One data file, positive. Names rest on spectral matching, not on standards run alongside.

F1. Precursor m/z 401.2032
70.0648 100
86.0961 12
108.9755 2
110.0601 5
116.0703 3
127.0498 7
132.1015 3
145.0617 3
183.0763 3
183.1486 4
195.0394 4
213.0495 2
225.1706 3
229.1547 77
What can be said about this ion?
Likely formula C17H28N4O7 ([M+H]+, ion C17H29N4O7+). Confidence 0.97. Observed at 179 s.
Peak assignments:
  229.1547 = C11H21N2O3+
  183.1486 = C10H19N2O+
  127.0498 = C5H7N2O2+
  110.0601 = C6H8NO+
  86.0961 = C5H12N+
  70.0648 = C4H8N+
Structure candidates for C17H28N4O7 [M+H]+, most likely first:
  CCC(C)C(NC(=O)C1CCCN1C(=O)CNC(=O)C(N)CC(=O)O)C(=O)O (in silico), p=0.09
  CC(C)CC(NC(=O)C1CCCN1C(=O)CNC(=O)C(N)CC(=O)O)C(=O)O (in silico), p=0.04
  other, p=0.87

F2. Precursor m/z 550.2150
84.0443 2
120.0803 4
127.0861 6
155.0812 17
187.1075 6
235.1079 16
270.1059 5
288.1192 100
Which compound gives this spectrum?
No annotation. Observed at 180 s.

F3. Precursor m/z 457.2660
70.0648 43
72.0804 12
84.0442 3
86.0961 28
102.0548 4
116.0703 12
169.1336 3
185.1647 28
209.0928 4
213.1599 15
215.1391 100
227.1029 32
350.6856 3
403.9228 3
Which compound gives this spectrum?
Likely formula C21H36N4O7 ([M+H]+, ion C21H37N4O7+). Confidence 0.95. Observed at 180 s.
Peak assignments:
  227.1029 = C10H15N2O4+
  215.1391 = C10H19N2O3+
  213.1599 = C11H21N2O2+
  209.0928 = C10H13N2O3+
  185.1647 = C10H21N2O+
  116.0703 = C5H10NO2+
  102.0548 = C4H8NO2+
  86.0961 = C5H12N+
  72.0804 = C4H10N+
  70.0648 = C4H8N+
Structure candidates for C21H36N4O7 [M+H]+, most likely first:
  CCC(C)C(NC(=O)C(N)CCC(=O)O)C(=O)N1CCCC1C(=O)NC(C(=O)O)C(C)C (in silico), p=0.07
  CC(C)CC(NC(=O)C(N)CCC(=O)O)C(=O)N1CCCC1C(=O)NC(C(=O)O)C(C)C (in silico), p=0.04
  other, p=0.89

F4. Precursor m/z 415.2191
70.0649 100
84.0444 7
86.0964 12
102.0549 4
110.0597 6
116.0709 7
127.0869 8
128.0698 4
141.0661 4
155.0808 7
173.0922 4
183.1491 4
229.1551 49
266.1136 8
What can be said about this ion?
Likely formula C18H30N4O7 ([M+H]+, ion C18H31N4O7+). Confidence 0.99. Observed at 184 s.
Peak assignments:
  266.1136 = C12H16N3O4+
  229.1551 = C11H21N2O3+
  173.0922 = C7H13N2O3+
  155.0808 = C7H11N2O2+
  127.0869 = C6H11N2O+
  116.0709 = C5H10NO2+
  110.0597 = C6H8NO+
  86.0964 = C5H12N+
  84.0444 = C4H6NO+
  70.0649 = C4H8N+
Structure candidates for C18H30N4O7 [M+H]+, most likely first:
  CCC(C)C(NC(=O)C1CCCN1C(=O)CNC(=O)C(N)CCC(=O)O)C(=O)O (in silico), p=0.06
  CC(C)CC(NC(=O)C1CCCN1C(=O)CNC(=O)C(N)CCC(=O)O)C(=O)O (in silico), p=0.04
  other, p=0.90

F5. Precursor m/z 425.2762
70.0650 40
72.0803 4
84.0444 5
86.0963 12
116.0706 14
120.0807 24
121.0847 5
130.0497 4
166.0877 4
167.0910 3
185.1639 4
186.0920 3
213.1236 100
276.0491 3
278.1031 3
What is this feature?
Likely formula C21H36N4O5 ([M+H]+, ion C21H37N4O5+). Confidence 0.95. Observed at 184 s.
Peak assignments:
  213.1236 = C10H17N2O3+
  185.1639 = C10H21N2O+
  120.0807 = C8H10N+
  116.0706 = C5H10NO2+
  86.0963 = C5H12N+
  84.0444 = C4H6NO+
  70.0650 = C4H8N+
Structure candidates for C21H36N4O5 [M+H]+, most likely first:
  CC(C)CC(N)C(=O)NC(C(=O)N1CCCC1C(=O)N1CCCC1C(=O)O)C(C)C, p=0.23
  CCC(C)C(N)C(=O)NC(C(=O)N1CCCC1C(=O)N1CCCC1C(=O)O)C(C)C (in silico), p=0.04
  other, p=0.73

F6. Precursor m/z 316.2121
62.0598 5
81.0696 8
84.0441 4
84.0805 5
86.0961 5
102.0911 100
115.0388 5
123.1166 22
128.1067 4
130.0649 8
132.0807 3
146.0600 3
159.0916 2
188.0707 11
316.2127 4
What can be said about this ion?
Likely formula C16H29NO5 ([M+H]+, ion C16H30NO5+). Confidence 0.95. Observed at 185 s.
Peak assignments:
  316.2127 = C16H30NO5+ (precursor)
  130.0649 = C9H8N+
  128.1067 = C7H14NO+
  123.1166 = C9H15+
  115.0388 = C5H7O3+
  102.0911 = C5H12NO+
  86.0961 = C5H12N+
  84.0805 = C5H10N+
  81.0696 = C6H9+
  62.0598 = C2H8NO+
Structure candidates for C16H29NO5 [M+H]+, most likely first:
  COC(=O)CCC(=O)OCCN1C(C)(C)CC(O)CC1(C)C, p=0.10
  CC1(C)CC(OC(=O)CCCC(=O)O)CC(C)(C)N1CCO (in silico), p=0.04
  COC(=O)CCC(=O)OC1CC(C)(C)N(CCO)C(C)(C)C1 (in silico), p=0.04
  other, p=0.82

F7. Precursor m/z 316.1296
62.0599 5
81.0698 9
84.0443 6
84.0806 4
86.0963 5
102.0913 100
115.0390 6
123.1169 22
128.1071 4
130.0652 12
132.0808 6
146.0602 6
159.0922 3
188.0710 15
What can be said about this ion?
Best ion formula, uncertain: C16H18N3O4+. Confidence 0.61. Observed at 185 s.
Peak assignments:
  188.0710 = C11H10NO2+
  146.0602 = C9H8NO+
  132.0808 = C9H10N+
  130.0652 = C9H8N+
  115.0390 = C5H7O3+
  102.0913 = C5H12NO+
  86.0963 = C5H12N+
  84.0443 = C4H6NO+
  81.0698 = C6H9+
  62.0599 = C2H8NO+
Structure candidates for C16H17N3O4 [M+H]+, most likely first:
  PyroGlu-Trp, O=C1CCC(C(=O)NC(Cc2c[nH]c3ccccc23)C(=O)O)N1, p=0.41
  other, p=0.59

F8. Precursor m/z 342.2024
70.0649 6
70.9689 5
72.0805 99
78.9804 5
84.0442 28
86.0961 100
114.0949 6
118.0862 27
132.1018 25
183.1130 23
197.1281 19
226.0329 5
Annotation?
Composition C16H28N3O5+; not identified further. Confidence 1.00. Observed at 190 s.
Peak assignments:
  197.1281 = C10H17N2O2+
  183.1130 = C9H15N2O2+
  132.1018 = C6H14NO2+
  118.0862 = C5H12NO2+
  86.0961 = C5H12N+
  84.0442 = C4H6NO+
  72.0805 = C4H10N+
  70.0649 = C4H8N+
Structure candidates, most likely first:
  Glu-Ile-Val, CCC(C)C(NC(=O)C(N)CCC(=O)O)C(=O)NC(C(=O)O)C(C)C as [M+H-H2O]+, p=0.11
  CCC(C)C(NC(=O)C1CCC(=O)N1)C(=O)NC(C(=O)O)C(C)C as [M+H]+ (in silico), p=0.09
  other, p=0.80

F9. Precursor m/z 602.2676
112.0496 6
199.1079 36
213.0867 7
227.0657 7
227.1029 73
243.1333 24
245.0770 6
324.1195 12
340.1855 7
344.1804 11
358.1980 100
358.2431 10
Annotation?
Likely formula C25H39N5O12 ([M+H]+, ion C25H40N5O12+). Confidence 0.98. Observed at 191 s.
Peak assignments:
  344.1804 = C15H26N3O6+
  340.1855 = C16H26N3O5+
  324.1195 = C14H18N3O6+
  245.0770 = C9H13N2O6+
  243.1333 = C11H19N2O4+
  227.1029 = C10H15N2O4+
  227.0657 = C9H11N2O5+
  213.0867 = C9H13N2O4+
  199.1079 = C9H15N2O3+
  112.0496 = C4H6N3O+

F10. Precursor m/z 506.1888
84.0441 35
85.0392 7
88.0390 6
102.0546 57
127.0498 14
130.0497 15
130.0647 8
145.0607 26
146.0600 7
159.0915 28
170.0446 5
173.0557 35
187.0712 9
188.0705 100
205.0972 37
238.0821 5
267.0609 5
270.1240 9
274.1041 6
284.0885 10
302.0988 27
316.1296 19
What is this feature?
Likely formula C22H27N5O9 ([M+H]+, ion C22H28N5O9+). Confidence 0.97. Observed at 193 s.
Peak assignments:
  316.1296 = C16H18N3O4+
  302.0988 = C11H16N3O7+
  274.1041 = C10H16N3O6+
  270.1240 = C15H16N3O2+
  267.0609 = C11H11N2O6+
  238.0821 = C10H12N3O4+
  205.0972 = C11H13N2O2+
  188.0705 = C11H10NO2+
  187.0712 = C7H11N2O4+
  173.0557 = C6H9N2O4+
  170.0446 = C7H8NO4+
  159.0915 = C10H11N2+
  146.0600 = C9H8NO+
  145.0607 = C5H9N2O3+
  130.0647 = C9H8N+
  130.0497 = C5H8NO3+
  127.0498 = C5H7N2O2+
  102.0546 = C4H8NO2+
  88.0390 = C3H6NO2+
  85.0392 = C3H5N2O+
  84.0441 = C4H6NO+
Structure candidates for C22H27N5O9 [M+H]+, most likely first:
  NC(CC(=O)O)C(=O)NCC(=O)NC(CCC(=O)O)C(=O)NC(Cc1c[nH]c2ccccc12)C(=O)O (in silico), p=0.21
  other, p=0.79

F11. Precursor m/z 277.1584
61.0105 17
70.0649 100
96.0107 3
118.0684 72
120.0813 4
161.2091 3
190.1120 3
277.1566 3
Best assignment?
Likely formula C12H24N2O3S ([M+H]+, ion C12H25N2O3S+). Confidence 0.99. Observed at 196 s.
Peak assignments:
  277.1566 = C12H25N2O3S+ (precursor)
  120.0813 = C8H10N+
  118.0684 = C5H12NS+
  70.0649 = C4H8N+
  61.0105 = C2H5S+

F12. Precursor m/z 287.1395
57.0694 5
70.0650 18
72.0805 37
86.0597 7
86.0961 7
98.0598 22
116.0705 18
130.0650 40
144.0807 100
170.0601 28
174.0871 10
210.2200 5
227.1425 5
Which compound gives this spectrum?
Composition C16H19N2O3+; not identified further. Confidence 0.99. Observed at 202 s.
Peak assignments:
  170.0601 = C11H8NO+
  144.0807 = C10H10N+
  130.0650 = C9H8N+
  116.0705 = C5H10NO2+
  98.0598 = C5H8NO+
  86.0961 = C5H12N+
  86.0597 = C4H8NO+
  72.0805 = C4H10N+
  70.0650 = C4H8N+
  57.0694 = C4H9+

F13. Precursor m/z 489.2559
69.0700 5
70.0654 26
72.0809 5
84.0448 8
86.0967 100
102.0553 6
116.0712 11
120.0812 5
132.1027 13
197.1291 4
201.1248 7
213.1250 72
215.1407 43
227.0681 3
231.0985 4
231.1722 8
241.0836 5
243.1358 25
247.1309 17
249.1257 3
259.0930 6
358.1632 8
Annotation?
Likely formula C21H36N4O9 ([M+H]+, ion C21H37N4O9+). Confidence 0.98. Observed at 203 s.
Peak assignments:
  259.0930 = C10H15N2O6+
  247.1309 = C13H17N3O2+•
  243.1358 = C14H17N3O+•
  215.1407 = C13H17N3+•
  213.1250 = C13H15N3+•
  132.1027 = C6H14NO2+
  120.0812 = C8H10N+
  116.0712 = C5H10NO2+
  102.0553 = C4H8NO2+
  86.0967 = C5H12N+
  84.0448 = C4H6NO+
  72.0809 = C4H10N+
  70.0654 = C4H8N+
  69.0700 = C5H9+

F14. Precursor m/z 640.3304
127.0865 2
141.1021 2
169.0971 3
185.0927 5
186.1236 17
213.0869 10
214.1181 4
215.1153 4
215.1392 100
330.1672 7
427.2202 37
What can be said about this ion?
Likely formula C28H45N7O10 ([M+H]+, ion C28H46N7O10+). Confidence 0.96. Observed at 203 s.
Peak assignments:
  330.1672 = C15H20N7O2+
  215.1392 = C10H19N2O3+
  213.0869 = C9H13N2O4+
  186.1236 = C8H16N3O2+
  185.0927 = C8H13N2O3+
Structure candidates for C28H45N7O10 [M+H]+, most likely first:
  CC(C)C(NC(=O)C1CCCN1C(=O)C(CC(=O)O)NC(=O)C1CCCN1C(=O)C(NC(=O)C(N)CC(N)=O)C(C)C)C(=O)O (in silico), p=0.14
  other, p=0.86

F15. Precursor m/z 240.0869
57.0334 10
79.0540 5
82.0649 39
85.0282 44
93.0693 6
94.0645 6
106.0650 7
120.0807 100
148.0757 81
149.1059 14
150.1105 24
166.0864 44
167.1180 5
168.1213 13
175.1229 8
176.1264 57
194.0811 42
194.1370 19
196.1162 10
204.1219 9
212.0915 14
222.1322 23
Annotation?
Composition C11H14NO5+; not identified further. Confidence 0.92. Observed at 204 s.
Peak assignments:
  212.0915 = C10H14NO4+
  194.0811 = C10H12NO3+
  166.0864 = C9H12NO2+
  148.0757 = C9H10NO+
  120.0807 = C8H10N+
  106.0650 = C7H8N+
  94.0645 = C6H8N+
  93.0693 = C7H9+
  85.0282 = C4H5O2+
  82.0649 = C5H8N+
  79.0540 = C6H7+
  57.0334 = C3H5O+

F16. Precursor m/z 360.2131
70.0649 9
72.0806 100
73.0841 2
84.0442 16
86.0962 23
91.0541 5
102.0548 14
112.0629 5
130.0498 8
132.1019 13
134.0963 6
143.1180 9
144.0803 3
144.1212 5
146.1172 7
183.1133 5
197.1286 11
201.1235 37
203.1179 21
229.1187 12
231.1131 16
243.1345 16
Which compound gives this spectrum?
Likely formula C16H29N3O6 ([M+H]+, ion C16H30N3O6+). Confidence 0.96. Observed at 204 s.
Peak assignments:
  243.1345 = C11H19N2O4+
  231.1131 = C13H15N2O2+
  229.1187 = C10H17N2O4+
  201.1235 = C9H17N2O3+
  197.1286 = C10H17N2O2+
  183.1133 = C9H15N2O2+
  146.1172 = C7H16NO2+
  143.1180 = C7H15N2O+
  134.0963 = C9H12N+
  132.1019 = C6H14NO2+
  130.0498 = C5H8NO3+
  102.0548 = C4H8NO2+
  91.0541 = C7H7+
  86.0962 = C5H12N+
  84.0442 = C4H6NO+
  72.0806 = C4H10N+
  70.0649 = C4H8N+

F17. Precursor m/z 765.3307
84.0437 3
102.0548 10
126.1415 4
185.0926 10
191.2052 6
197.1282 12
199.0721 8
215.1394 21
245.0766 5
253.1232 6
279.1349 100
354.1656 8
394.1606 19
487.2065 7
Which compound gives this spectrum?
No confident match or formula. Observed at 205 s.

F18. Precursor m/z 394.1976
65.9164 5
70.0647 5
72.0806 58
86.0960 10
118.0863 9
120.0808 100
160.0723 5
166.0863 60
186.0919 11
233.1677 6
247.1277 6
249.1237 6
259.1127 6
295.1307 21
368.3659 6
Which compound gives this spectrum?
Likely formula C19H27N3O6 ([M+H]+, ion C19H28N3O6+). Class: Polypeptides. Confidence 0.94. Observed at 205 s.
Peak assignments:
  295.1307 = C17H17N3O2+•
  249.1237 = C13H17N2O3+
  247.1277 = C10H19N2O5+
  186.0919 = C12H12NO+
  166.0863 = C9H12NO2+
  160.0723 = C5H10N3O3+
  120.0808 = C8H10N+
  118.0863 = C5H12NO2+
  86.0960 = C5H12N+
  72.0806 = C4H10N+
  70.0647 = C4H8N+
Structure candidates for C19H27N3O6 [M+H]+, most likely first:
  Glu-Phe-Val, CC(C)C(NC(=O)C(Cc1ccccc1)NC(=O)C(N)CCC(=O)O)C(=O)O, p=0.49
  other, p=0.51

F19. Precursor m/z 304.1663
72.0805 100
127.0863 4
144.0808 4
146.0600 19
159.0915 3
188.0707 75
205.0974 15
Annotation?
C16H21N3O3, [M+H]+: Val-trp or an isomer (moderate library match). CC(C)C(N)C(=O)NC(Cc1c[nH]c2ccccc12)C(=O)O. Observed at 207 s.
Peak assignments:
  205.0974 = C11H13N2O2+
  188.0707 = C11H10NO2+
  159.0915 = C10H11N2+
  146.0600 = C9H8NO+
  144.0808 = C10H10N+
  127.0863 = C6H11N2O+
  72.0805 = C4H10N+

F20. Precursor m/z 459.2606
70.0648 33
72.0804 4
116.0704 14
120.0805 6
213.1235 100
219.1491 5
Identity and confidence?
Composition C24H35N4O5+; not identified further. Confidence 1.00. Observed at 208 s.
Peak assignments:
  219.1491 = C13H19N2O+
  213.1235 = C10H17N2O3+
  120.0805 = C8H10N+
  116.0704 = C5H10NO2+
  70.0648 = C4H8N+

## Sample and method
Source: Amycolatopsis japonicum
Instrument: Orbitrap ID-X
Preparation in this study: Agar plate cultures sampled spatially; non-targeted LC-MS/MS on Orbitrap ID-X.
Run details: setting: agar plate
Project: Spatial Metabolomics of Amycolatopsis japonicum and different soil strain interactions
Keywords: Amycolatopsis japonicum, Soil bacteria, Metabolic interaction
